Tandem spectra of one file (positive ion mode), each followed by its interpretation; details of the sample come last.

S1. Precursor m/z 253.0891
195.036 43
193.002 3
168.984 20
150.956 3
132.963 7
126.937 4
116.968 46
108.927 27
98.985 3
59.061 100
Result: No annotation. tR 8.2 min.

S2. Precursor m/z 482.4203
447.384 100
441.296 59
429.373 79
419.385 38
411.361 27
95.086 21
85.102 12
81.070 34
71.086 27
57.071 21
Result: Ion C29H56NO4+, likely [M+NH4]+ of C29H52O4; structure open. Estimated probability 0.97. tR 8.4 min.
Fragment ions: 447.384: C29H51O3+ (loss of H2O + NH3); 429.373: C29H49O2+ (loss of 2 H2O + NH3); 95.086: C7H11+; 85.102: C6H13+; 81.070: C6H9+; 71.086: C5H11+; 57.071: C4H9+

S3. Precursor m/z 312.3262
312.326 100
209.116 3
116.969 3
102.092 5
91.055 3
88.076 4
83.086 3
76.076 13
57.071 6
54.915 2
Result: Ion formula C20H42NO+; adduct and structure open. Estimated probability 0.95. tR 8.6 min.
Fragment ions: 312.326: C20H42NO+ precursor; 102.092: C5H12NO+; 88.076: C4H10NO+; 83.086: C6H11+; 76.076: C3H10NO+; 57.071: C4H9+
Structure candidates for C20H41NO [M+H]+, most likely first: 3-(heptadec-1-enylamino)propan-1-ol, CCCCCCCCCCCCCCCC=CNCCCO (0.24); Icosanamide, CCCCCCCCCCCCCCCCCCCC(N)=O (0.05); none of these (0.71)

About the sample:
MS platform: Q-Exactive MS
Study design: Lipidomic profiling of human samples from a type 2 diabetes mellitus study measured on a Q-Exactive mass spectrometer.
This injection: run type: pooled QC
Title: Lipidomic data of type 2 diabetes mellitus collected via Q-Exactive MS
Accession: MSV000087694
